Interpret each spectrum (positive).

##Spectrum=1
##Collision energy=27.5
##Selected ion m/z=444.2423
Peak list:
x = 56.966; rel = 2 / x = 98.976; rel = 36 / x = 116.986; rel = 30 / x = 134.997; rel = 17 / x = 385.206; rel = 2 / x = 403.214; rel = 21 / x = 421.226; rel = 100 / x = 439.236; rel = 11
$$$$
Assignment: Not annotated.

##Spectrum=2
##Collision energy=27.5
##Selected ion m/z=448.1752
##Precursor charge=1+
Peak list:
x = 292.097; rel = 3 / x = 320.092; rel = 100; label = C19H14NO4+ / x = 448.175; rel = 38; label = C26H26NO6+ (precursor)
$$$$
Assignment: The ion is C26H26NO6+.

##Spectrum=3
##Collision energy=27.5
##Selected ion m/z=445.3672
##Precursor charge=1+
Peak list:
x = 55.055; rel = 14; label = C4H7+ / x = 57.071; rel = 21; label = C4H9+ / x = 69.071; rel = 34; label = C5H9+ / x = 71.086; rel = 19; label = C5H11+ / x = 81.071; rel = 44; label = C6H9+ / x = 83.086; rel = 20; label = C6H11+ / x = 85.102; rel = 7; label = C6H13+ / x = 93.071; rel = 27; label = C7H9+ / x = 95.086; rel = 48; label = C7H11+ / x = 97.101; rel = 8; label = C7H13+ /
x = 105.070; rel = 25; label = C8H9+ / x = 107.086; rel = 38; label = C8H11+ / x = 109.101; rel = 36; label = C8H13+ / x = 111.117; rel = 8; label = C8H15+ / x = 119.086; rel = 19; label = C9H11+ / x = 121.101; rel = 24; label = C9H13+ / x = 123.117; rel = 14; label = C9H15+ / x = 131.085; rel = 19; label = C10H11+ / x = 133.101; rel = 36; label = C10H13+ / x = 135.117; rel = 17; label = C10H15+ /
x = 145.101; rel = 23; label = C11H13+ / x = 147.117; rel = 28; label = C11H15+ / x = 149.133; rel = 15; label = C11H17+ / x = 159.117; rel = 28; label = C12H15+ / x = 161.132; rel = 16; label = C12H17+ / x = 163.149; rel = 8; label = C12H19+ / x = 165.091; rel = 14; label = C10H13O2+ / x = 175.148; rel = 8; label = C13H19+ / x = 191.107; rel = 8; label = C12H15O2+ / x = 214.107; rel = 17 /
x = 215.110; rel = 8 / x = 227.180; rel = 7; label = C17H23+ / x = 343.336; rel = 20; label = C25H43+ / x = 427.301; rel = 19 / x = 427.357; rel = 42; label = C29H47O2+ / x = 445.367; rel = 100; label = C29H49O3+ (precursor)
$$$$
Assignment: The ion is C29H49O3+.

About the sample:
Source given for the study: Coptis chinensis
MS platform: Q Exactive
Project: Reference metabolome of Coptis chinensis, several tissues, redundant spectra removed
